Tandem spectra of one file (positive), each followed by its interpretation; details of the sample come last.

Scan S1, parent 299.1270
strong (>30%): 107.0489 [C7H7O+] 133.0649 [C9H9O+]
medium (5-30%): 105.0692 [C8H9+] 108.0486 115.0568 121.0650 [C8H9O+] 123.1202 131.0492 [C9H7O+] 131.0858 134.0685 145.0648 [C10H9O+] 146.0679 149.0642 161.0596 [C10H9O2+] 202.1068 203.1087 214.0437 216.1226 227.0845 227.1125 235.0709 235.1113 [C17H15O+ (CH2O2 + H2O lost)] 245.0705 245.0912 248.0847 249.0790 255.1169 263.1122
Tentative: Enterolactone (C18H18O4, [M+H]+), O=C1OCC(Cc2cccc(O)c2)C1Cc1cccc(O)c1, or a close isomer. Compound class: Lignans, neolignans and related compounds > Furanoid lignans. RT 217 s.

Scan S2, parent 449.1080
strong (>30%): 153.0181 [C7H5O4+] 273.0743 [C15H13O5+]
medium (5-30%): 147.0428 [C9H7O2+] 171.0268 271.0609 [C15H11O5+] 274.0793
weak (<5%): 148.0461 272.0666
Composition C21H21O11+; not identified further. Class: Flavonoids. (p = 0.98). RT 206 s.

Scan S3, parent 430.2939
strong (>30%): 158.0814 [C7H12NO3+] 159.1170 [C12H15+] 185.1311 [C14H17+] 199.1489 [C15H19+] 209.1324 [C16H17+] 213.1624 [C16H21+] 227.1432 [C16H19O+] 227.1783 [C17H23+] 319.2397 [C24H31+] 337.2520 [C24H33O+ (C2H7NO3 lost)] 412.2841 [C26H38NO3+ (H2O lost)]
medium (5-30%): 145.1014 [C11H13+] 147.1170 [C11H15+] 157.1029 161.1338 171.1163 [C13H15+] 183.1198 187.1497 197.1351 201.1633 [C15H21+] 211.1450 223.1480 [C17H19+] 225.1637 [C17H21+] 229.1573 [C16H21O+] 241.1950 [C18H25+] 243.1748 [C17H23O+] 255.2120 338.2523
Composition C26H40NO4+; not identified further. Class: Steroids and steroid derivatives. (p = 1.00). RT 277 s.

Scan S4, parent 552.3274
strong (>30%): 184.0730 [C5H15NO4P+]
medium (5-30%): 104.1067 [C5H14NO+] 464.2400 [C21H39NO8P+ (C5H12O lost)]
weak (<5%): 124.9993 [C2H6O4P+] 185.0733 256.0973 258.1137 312.1199 343.2999 446.2280 465.2432 518.3249
Likely formula C26H50NO9P ([M+H]+, ion C26H51NO9P+). Class: Glycerophospholipids. (p = 0.98). RT 305 s.

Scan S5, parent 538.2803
strong (>30%): 148.0045 [C2H7NNaO3S+] 413.2618 484.2493
medium (5-30%): 208.0659 209.1312 [C16H17+] 227.1400 [C14H20NaO+] 319.2502 337.2496 338.2529 [C16H36NO6+] 359.1138 359.2289 377.2411 395.2532 396.2614 414.2706 [C24H39NaO4+•] 462.2690 [C26H40NO4S+ (H5NaO3 lost)] 463.2650 [C24H40NaO7+ (C2H5NS lost)] 464.2613 485.2468 500.2121 502.2140 502.2522 503.2397 518.2238 520.2654 [C26H43NNaO6S+ (H2O lost)] 521.2677 536.2356 538.2747 [C26H45NNaO7S+ precursor]
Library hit: Taurocholic acid; C26H45NO7S; [M+Na]+; CC(CCC(O)=NCCS(=O)(=O)O)C1CCC2C3C(O)CC4CC(O)CCC4(C)C3CC(O)C12C. The isomer CC(CCC(=O)NCCS(=O)(=O)O)C1C(O)CC2C3C(O)CC4CC(O)CCC4(C)C3CCC21C fits about as well. Compound class: Steroids and steroid derivatives. RT 246 s.

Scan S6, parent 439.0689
strong (>30%): 329.0651 [C17H13O7+] 344.0872 [C18H16O7+•] 359.1096 [C19H19O7+ (SO3 lost)]
medium (5-30%): 298.0829 313.0688 [C17H13O6+] 315.0832 326.0790 330.0673 343.0805 [C18H15O7+ (CH4O3S lost)] 345.0924 360.1140
weak (<5%): 269.0787 283.0640 297.0734 [C17H13O5+] 301.0700 311.0562 314.0464 314.0793 316.0867 325.0727 [C15H17O6S+] 327.0834 344.0269 357.0947 [C19H17O7+ (H2O3S lost)] 361.1098
Likely formula C19H18O10S ([M+H]+, ion C19H19O10S+). (p = 0.92). RT 233 s.

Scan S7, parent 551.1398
strong (>30%): 375.1063 [C19H19O8+]
medium (5-30%): 345.0587 [C17H13O8+] 360.0839 [C18H16O8+•] 376.1074
weak (<5%): 184.0712 327.0520 342.0681 346.0638 359.0785 361.0898 375.0184 [C13H11O13+] 377.1076
Likely formula C25H26O14 ([M+H]+, ion C25H27O14+). Class: Flavonoids. (p = 0.98). RT 226 s.

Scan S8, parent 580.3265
strong (>30%): 148.0039 [C2H7NNaO3S+] 526.2948
medium (5-30%): 379.2981 504.3123 524.2820 527.2977 528.2943 544.3072 545.3064 562.3150 [C29H49NNaO6S+ (H2O lost)] 578.2841
weak (<5%): 149.0056 150.0008 400.2957 401.2892 418.2036 419.2949 437.2983 455.3152 505.3172 506.3117 525.2855 542.2692 546.3192 563.3167
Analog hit: (((3a,7a,14a)-3,7,14-trihydroxy-24-oxocholan-24-yl)amino)ethanesulfonic acid | CC(CCC(=O)NCCS(=O)(=O)O)C1CCC2(O)C3C(O)CC4CC(O)CCC4(C)C3CCC12C | [M+Na]+ | delta +42.0470 | +C3H6. Formula C29H51NO7S, [M+Na]+. The scaffold is a hypothesis. RT 294 s.

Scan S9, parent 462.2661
strong (>30%): 126.0217 [C2H8NO3S+] 145.1010 [C11H13+] 157.1026 159.1183 185.1331 [C14H17+] 199.1487 [C15H19+] 208.0646 [C7H14NO4S+] 209.1316 [C16H17+] 213.1629 [C16H21+] 227.1430 [C16H19O+] 227.1774 [C17H23+] 241.1945 [C18H25+] 319.2431 337.2518 [C24H33O+] 338.2509 [C20H36NOS+] 462.2659 [C26H40NO4S+ precursor]
medium (5-30%): 133.1000 [C10H13+] 147.1153 161.1282 171.1165 [C13H15+] 183.1154 [C14H15+] 197.1354 [C12H21S+] 201.1652 [C12H25S+] 211.1511 [C13H23S+] 225.1624 [C17H21+] 241.1618 [C14H25OS+] 295.2453 320.2403 [C20H34NS+]
Level 3: related to the [M+H-2H2O]+ ion of Taurodeoxycholic acid, CC(CCC(=O)NCCS(=O)(=O)O)C1CCC2C3CCC4CC(O)CCC4(C)C3CC(O)C12C, with -H2 (-2.0157 Da). Ion formula C26H40NO4S+. Treat the relationship as a lead only. RT 237 s.

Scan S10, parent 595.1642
strong (>30%): 389.0854 [C19H17O9+] 419.1315 [C21H23O9+]
medium (5-30%): 390.0892 404.1102 [C20H20O9+•] 420.1349
weak (<5%): 371.0735 386.0993 403.1008 405.1124 421.1396
Composition C27H31O15+; not identified further. Class: Flavonoids. (p = 0.99). RT 226 s.

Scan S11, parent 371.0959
strong (>30%): 125.0613 153.0541 [C8H9O3+]
medium (5-30%): 137.0621 154.0562 195.0461 195.0668
weak (<5%): 110.0372 119.0393 154.0248 155.0615 170.0568 175.1522 177.0543 [C10H9O3+] 196.0637 209.9394 243.0439 251.0154 274.0216 334.2616
Composition C16H19O10+; not identified further. (p = 0.95). RT 53 s.

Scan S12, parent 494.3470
strong (>30%): 186.1113 [C9H16NO3+] 227.1434 [C16H19O+] 319.2406 337.2509 440.3142 [C28H42NO3+ (3 H2O lost)] 441.3172
medium (5-30%): 104.0705 [C4H10NO2+] 147.1150 159.1177 185.1320 [C14H17+] 187.1132 197.1329 [C15H17+] 199.1474 [C15H19+] 209.1318 [C16H17+] 211.1494 213.1633 [C16H21+] 223.1464 [C17H19+] 225.1665 226.1441 [C12H20NO3+] 227.1788 [C17H23+] 229.1596 [C16H21O+] 241.1930 [C18H25+] 253.1956 [C19H25+] 295.2078 295.2381 320.2412 338.2548 458.3242 [C28H44NO4+ (2 H2O lost)]
Composition C28H48NO6+; not identified further. Class: Steroids and steroid derivatives. (p = 1.00). RT 278 s.

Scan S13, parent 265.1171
strong (>30%): 130.0492 [C5H8NO3+ (piece *C(CCC(N)=O)C(=O)O)]
medium (5-30%): 129.0631 131.0490 [C9H7O+] 136.0744 [C8H10NO+ (piece *NC(=O)Cc1ccccc1)] 147.0709 216.9783
weak (<5%): 95.0890 101.0704 102.0784 111.0826 132.0469 137.0800 149.0157 153.0968 175.0178 178.0979 180.9516
[M+H]+ of C13H16N2O4: Phenylacetylglutamine, NC(=O)CCC(NC(=O)Cc1ccccc1)C(=O)O. Class: Carboxylic acids and derivatives. (p = 0.92). RT 119 s.
Structure candidates for C13H16N2O4 [M+H]+, most likely first: Phenylacetylglutamine, NC(=O)CCC(NC(=O)Cc1ccccc1)C(=O)O, p=0.92; something else, p=0.08

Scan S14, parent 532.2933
strong (>30%): 126.0212 [C2H8NO3S+] 209.1326 [C16H17+] 227.1433 [C16H19O+] 317.2267 335.2346 [C24H31O+] 460.2504 [C26H38NO4S+ (H8O4 lost)]
medium (5-30%): 157.1018 [C12H13+] 159.1164 [C12H15+] 171.1172 [C13H15+] 183.1140 185.1349 [C11H21S+] 197.1334 199.1490 [C15H19+] 208.0644 [C7H14NO4S+] 211.1481 [C16H19+] 223.1476 [C17H19+] 225.1626 [C17H21+] 228.1443 235.1501 [C15H23S+] 239.1801 [C18H23+] 253.1567 [C18H21O+] 293.1919 [C18H29OS+] 318.2286 336.2387 353.2478 359.1064 461.2516 478.2602 [C26H40NO5S+ (3 H2O lost)]
Likely formula C26H45NO8S ([M+H]+, ion C26H46NO8S+). Class: Steroids and steroid derivatives. (p = 0.99). RT 212 s.
Structure candidates for C26H45NO8S [M+H]+, most likely first: CC(CCC(=O)NCCS(=O)(=O)O)C1CCC2(O)C3C(O)CC4CC(O)CC(O)C4(C)C3CCC12C, p=0.04; CC(CCC(=O)NCCS(=O)(=O)O)C1CCC2C3C(O)C(O)C4CC(O)CCC4(C)C3CC(O)C12C (in silico), p=0.03; CC(CCC(=O)NCCS(=O)(=O)O)C1CCC2C3C(O)CC4CC(O)CC(O)C4(C)C3CC(O)C12C (in silico), p=0.03; something else, p=0.90

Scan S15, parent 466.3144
strong (>30%): 199.1482 [C15H19+] 209.1320 [C16H17+] 213.1626 [C16H21+] 227.1429 [C16H19O+] 319.2406 [C24H31+] 337.2509 [C24H33O+] 412.2825 [C26H38NO3+ (3 H2O lost)]
medium (5-30%): 147.1153 [C11H15+] 158.0810 [C7H12NO3+ (piece *C(C)CCC(=O)NCC(=O)O)] 159.1169 [C12H15+] 161.1325 [C12H17+] 171.1185 175.1484 185.1322 [C14H17+] 187.1486 [C14H19+] 201.1622 [C15H21+] 211.1479 [C16H19+] 215.1799 225.1613 227.1801 [C17H23+] 229.1582 [C16H21O+] 239.1800 [C18H23+] 241.1946 [C18H25+] 243.1744 [C17H23O+] 320.2446 338.2558 339.2629 413.2855
[M+H]+, C26H43NO6, C(NC(=O)CCC(C)C1CCC2C3C(O)CC4CC(O)CCC4(C)C3CC(O)C12C)C(=O)O, glycocholic acid [level 2] Stereochemistry is not determined. (Lipids and lipid-like molecules > Steroids and steroid derivatives). RT 310 s.

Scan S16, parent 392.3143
strong (>30%): 135.1155 [C10H15+] 147.1174 [C11H15+] 149.1329 [C11H17+] 161.1337 201.1653 211.1473 [C16H19+] 215.1784 [C16H23+] 229.1602 321.2577 [C24H33+ (H9NO3 lost)] 339.2674 [C24H35O+ (2 H2O + NH3 lost)] 356.2933 [C24H38NO+ (2 H2O lost)] 357.2953
medium (5-30%): 100.0757 [C5H10NO+] 107.0848 [C8H11+] 109.1010 [C8H13+] 119.0852 [C9H11+] 133.1015 [C10H13+] 145.1021 159.1176 175.1478 [C13H19+] 187.1503 199.1479 [C15H19+] 203.1421 [C14H19O+] 203.1780 [C15H23+] 213.1664 243.1727 340.2709 355.2638
Composition C24H42NO3+; not identified further. Class: Steroids and steroid derivatives. (p = 0.93). RT 310 s.

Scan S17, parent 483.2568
strong (>30%): 141.0178 [C6H5O4+] 213.1637 [C16H21+] 253.1946 [C19H25+] 271.2047 [C19H27O+]
medium (5-30%): 95.0121 [C5H3O2+] 133.1005 [C10H13+] 142.0226 143.0847 [C11H11+] 145.1017 [C11H13+] 147.1166 [C11H15+] 157.1046 159.0273 [C6H7O5+] 159.1151 161.1326 [C12H17+] 171.1181 173.1313 [C13H17+] 178.0540 183.1203 185.1364 197.1319 [C15H17+] 211.1493 225.1630 [C17H21+] 227.1771 231.1742 [C16H23O+] 254.1951 272.2077 289.2173 [C19H29O2+] 304.0893
Likely formula C25H38O9 ([M+H]+, ion C25H39O9+). Class: Steroids and steroid derivatives. (p = 0.93). RT 214 s.
Structure candidates for C25H38O9 [M+H]+, most likely first: 11-beta-hydroxyandrosterone-3-glucuronide, CC12CC(O)C3C(CCC4CC(OC5OC(C(=O)O)C(O)C(O)C5O)CCC43C)C1CCC2=O, p=0.50; something else, p=0.50

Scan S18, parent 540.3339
strong (>30%): 145.1015 [C11H13+] 159.1154 [C12H15+] 184.0730 [C9H12O4+•] 250.1098 [C10H20NO4S+] 253.1924 379.2979 [C27H39O+] 504.3126 [C29H46NO4S+ (2 H2O lost)] 505.3136
medium (5-30%): 107.0852 [C8H11+] 126.0215 [C2H8NO3S+] 161.1318 [C12H17+] 166.0536 [C5H12NO3S+] 171.1160 [C13H15+] 173.1310 [C13H17+] 185.0755 185.1317 [C14H17+] 187.1468 [C14H19+] 199.1473 [C15H19+] 201.1642 [C15H21+] 211.1444 213.1639 [C16H21+] 227.1788 [C17H23+] 241.1946 [C18H25+] 254.1967 255.2117 269.1909 281.2256 [C21H29+] 380.3035
Formula only (level 4): ion C29H50NO6S+; adduct uncertain. RT 290 s.

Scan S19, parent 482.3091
strong (>30%): 209.1331 [C16H17+] 227.1416 [C16H19O+] 317.2214 335.2361 [C24H31O+] 410.2661 [C26H36NO3+ (H8O4 lost)]
medium (5-30%): 157.1013 [C12H13+] 158.0798 [C7H12NO3+] 159.1159 [C12H15+] 171.1157 [C13H15+] 183.1136 185.1337 197.1328 [C15H17+] 199.1472 [C15H19+] 211.1474 [C16H19+] 219.0651 [C12H11O4+] 223.1479 [C17H19+] 225.1619 [C17H21+] 229.1554 235.1500 237.1620 [C18H21+] 253.1572 [C18H21O+] 261.1638 [C20H21+] 291.2112 318.2257 336.2383 353.2427 411.2702 428.2723
Likely formula C26H43NO7 ([M+H]+, ion C26H44NO7+). Class: Steroids and steroid derivatives. (p = 0.97). RT 225 s.
Structure candidates for C26H43NO7 [M+H]+, most likely first: CC(CCC(=O)NCC(=O)O)C1CCC2C3C(O)CC4C(O)C(O)CCC4(C)C3CC(O)C12C, p=0.06; CC(CCC(=O)NCC(=O)O)C1CCC2C3C(O)C(O)C4CC(O)CCC4(C)C3CC(O)C12C (in silico), p=0.05; CC(CCC(=O)NCC(=O)O)C1CCC2C3C(O)CC4CC(O)CC(O)C4(C)C3CC(O)C12C (in silico), p=0.03; something else, p=0.86

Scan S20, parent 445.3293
strong (>30%): 159.1181 213.1622 [C16H21+] 241.1910 255.2144 427.3221 [C28H43O3+ (H2O lost)]
medium (5-30%): 105.0746 131.0895 133.1006 [C10H13+] 134.1070 145.1008 [C11H13+] 161.1329 [C12H17+] 171.1163 [C13H15+] 173.1331 [C13H17+] 175.1121 [C12H15O+] 185.1373 187.1454 197.1313 [C15H17+] 199.1481 [C15H19+] 201.1594 211.1470 [C16H19+] 227.1799 [C17H23+] 239.1578 253.1933 [C19H25+] 254.1999 256.2155 319.2318 381.3118 [C27H41O+ (CH2O2 + H2O lost)] 428.3274
Likely formula C28H48O6 ([M+H-2H2O]+, ion C28H45O4+). Class: Steroids and steroid derivatives. (p = 0.90). RT 321 s.

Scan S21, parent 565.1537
strong (>30%): 389.1213 [C20H21O8+]
medium (5-30%): 359.0750 [C18H15O8+] 374.0983 [C19H18O8+•] 390.1247
weak (<5%): 360.0787 375.1020 391.1273 565.1534 [C26H29O14+ precursor]
Likely formula C26H28O14 ([M+H]+, ion C26H29O14+). Class: Flavonoids. (p = 0.96). RT 225 s.

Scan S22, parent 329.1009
strong (>30%): 268.0737 [C16H12O4+•] 283.0590 [C16H11O5+ (C2H6O lost)] 285.0741 [C16H13O5+ (C2H4O lost)] 299.0540 [C16H11O6+ (C2H6 lost)] 329.1006 [C18H17O6+ precursor]
medium (5-30%): 152.0555 153.0712 168.0367 168.0547 169.0641 [C12H9O+] 229.0962 233.0379 240.0685 251.0449 267.0682 270.0592 271.0632 285.0383 [C15H9O6+ (C3H8 lost)] 286.0823 295.0498 296.0670 [C17H12O5+•] 297.0166 297.0716 300.0531 313.0687 [C17H13O6+ (CH4 lost)] 314.0838 315.0636 327.0775
Likely formula C18H16O6 ([M+H]+, ion C18H17O6+). Class: Flavonoids. (p = 0.90). RT 258 s.
Structure candidates for C18H16O6 [M+H]+, most likely first: 4'-Hydroxy-5,6,7-trimethoxyflavone, COc1cc2oc(-c3ccc(O)cc3)cc(=O)c2c(OC)c1OC, p=0.11; 6-hydroxy-2-(2,3,4-trimethoxyphenyl)chromen-4-one, COc1ccc(-c2cc(=O)c3cc(O)ccc3o2)c(OC)c1OC, p=0.10; 7-hydroxy-2-(2,3,4-trimethoxyphenyl)chromen-4-one, COc1ccc(-c2cc(=O)c3ccc(O)cc3o2)c(OC)c1OC, p=0.05; 2-(4-hydroxyphenyl)-6,7,8-trimethoxychromen-4-one, COc1cc2c(=O)cc(-c3ccc(O)cc3)oc2c(OC)c1OC, p=0.04; something else, p=0.70

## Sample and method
Source given for the study: animalia
Mass spectrometer: maXis
Preparation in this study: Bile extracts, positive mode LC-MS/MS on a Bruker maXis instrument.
Material: bile
Method: positive mode LC-MS/MS, maXis
Data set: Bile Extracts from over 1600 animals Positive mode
